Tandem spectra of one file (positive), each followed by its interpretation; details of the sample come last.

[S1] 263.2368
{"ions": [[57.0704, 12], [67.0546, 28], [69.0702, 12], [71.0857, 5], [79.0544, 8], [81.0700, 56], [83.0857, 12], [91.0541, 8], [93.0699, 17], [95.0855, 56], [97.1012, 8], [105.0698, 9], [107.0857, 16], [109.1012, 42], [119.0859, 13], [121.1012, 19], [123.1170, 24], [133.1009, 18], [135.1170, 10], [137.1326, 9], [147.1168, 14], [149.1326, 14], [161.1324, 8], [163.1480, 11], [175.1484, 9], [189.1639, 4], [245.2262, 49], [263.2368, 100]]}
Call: The ion is C18H31O+. Class: Fatty Acyls. (p = 1.00). Eluted at 7.9 min.
Peak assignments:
m/z 263.2368 C18H31O+ (precursor)
m/z 245.2262 C18H29+ (H2O lost)
m/z 189.1639 C14H21+ (C4H10O lost)
m/z 175.1484 C13H19+ (C5H12O lost)
m/z 163.1480 C12H19+ (C6H12O lost)
m/z 161.1324 C12H17+ (C6H14O lost)
m/z 149.1326 C11H17+ (C7H14O lost)
m/z 147.1168 C11H15+ (C7H16O lost)
m/z 137.1326 C10H17+ (C8H14O lost)
m/z 135.1170 C10H15+ (C8H16O lost)
m/z 133.1009 C10H13+ (C8H18O lost)
m/z 123.1170 C9H15+ (C9H16O lost)
m/z 121.1012 C9H13+ (C9H18O lost)
m/z 119.0859 C9H11+ (C9H20O lost)
m/z 109.1012 C8H13+ (C10H18O lost)
m/z 107.0857 C8H11+ (C10H20O lost)
m/z 105.0698 C8H9+ (C10H22O lost)
m/z 97.1012 C7H13+ (C11H18O lost)
m/z 95.0855 C7H11+ (C11H20O lost)
m/z 93.0699 C7H9+ (C11H22O lost)
m/z 91.0541 C7H7+ (C11H24O lost)
m/z 83.0857 C6H11+ (C12H20O lost)
m/z 81.0700 C6H9+ (C12H22O lost)
m/z 79.0544 C6H7+ (C12H24O lost)
m/z 71.0857 C5H11+ (C13H20O lost)
m/z 69.0702 C5H9+ (C13H22O lost)
m/z 67.0546 C5H7+ (C13H24O lost)
m/z 57.0704 C4H9+

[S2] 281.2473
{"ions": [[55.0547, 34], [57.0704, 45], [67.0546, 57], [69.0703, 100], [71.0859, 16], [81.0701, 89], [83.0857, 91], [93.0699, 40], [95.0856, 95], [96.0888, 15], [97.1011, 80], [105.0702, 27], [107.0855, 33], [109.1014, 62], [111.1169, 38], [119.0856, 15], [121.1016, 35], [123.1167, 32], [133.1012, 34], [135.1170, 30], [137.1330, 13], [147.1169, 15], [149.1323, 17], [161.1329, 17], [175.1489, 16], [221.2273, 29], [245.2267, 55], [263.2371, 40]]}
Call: The ion is C18H33O2+. Class: Fatty Acyls. (p = 1.00). Eluted at 7.9 min.
Peak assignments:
m/z 263.2371 C18H31O+ (H2O lost)
m/z 245.2267 C18H29+ (2 H2O lost)
m/z 221.2273 C16H29+ (C2H4O2 lost)
m/z 149.1323 C11H17+ (C7H16O2 lost)
m/z 147.1169 C11H15+ (C7H18O2 lost)
m/z 137.1330 C10H17+ (C8H16O2 lost)
m/z 135.1170 C10H15+ (C8H18O2 lost)
m/z 133.1012 C10H13+ (C8H20O2 lost)
m/z 123.1167 C9H15+ (C9H18O2 lost)
m/z 121.1016 C9H13+ (C9H20O2 lost)
m/z 119.0856 C9H11+ (C9H22O2 lost)
m/z 111.1169 C8H15+ (C10H18O2 lost)
m/z 109.1014 C8H13+ (C10H20O2 lost)
m/z 107.0855 C8H11+ (C10H22O2 lost)
m/z 105.0702 C8H9+ (C10H24O2 lost)
m/z 97.1011 C7H13+ (C11H20O2 lost)
m/z 95.0856 C7H11+ (C11H22O2 lost)
m/z 93.0699 C7H9+ (C11H24O2 lost)
m/z 83.0857 C6H11+ (C12H22O2 lost)
m/z 81.0701 C6H9+
m/z 71.0859 C5H11+
m/z 69.0703 C5H9+
m/z 67.0546 C5H7+
m/z 57.0704 C4H9+
m/z 55.0547 C4H7+

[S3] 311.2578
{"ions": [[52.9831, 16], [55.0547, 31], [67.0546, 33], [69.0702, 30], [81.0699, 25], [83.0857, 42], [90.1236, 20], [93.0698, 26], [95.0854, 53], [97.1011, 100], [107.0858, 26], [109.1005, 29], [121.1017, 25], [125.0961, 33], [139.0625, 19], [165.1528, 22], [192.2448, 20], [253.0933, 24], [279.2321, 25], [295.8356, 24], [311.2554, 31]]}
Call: The ion is C19H35O3+. (p = 1.00). Eluted at 7.9 min.
Peak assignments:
m/z 311.2554 C19H35O3+ (precursor)
m/z 279.2321 C18H31O2+ (CH4O lost)
m/z 125.0961 C8H13O+ (C11H22O2 lost)
m/z 121.1017 C9H13+ (C10H22O3 lost)
m/z 109.1005 C8H13+
m/z 107.0858 C8H11+
m/z 97.1011 C7H13+
m/z 95.0854 C7H11+
m/z 93.0698 C7H9+
m/z 83.0857 C6H11+
m/z 81.0699 C6H9+
m/z 69.0702 C5H9+
m/z 67.0546 C5H7+
m/z 55.0547 C4H7+

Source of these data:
Source: Mus musculus
MS platform: Q Exactive
Preparation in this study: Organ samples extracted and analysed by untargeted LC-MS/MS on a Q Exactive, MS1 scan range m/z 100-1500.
Sex: female
Material: thymus
Project: ABX 3D Mouse Plates 22-28
Keywords: 3DMouse
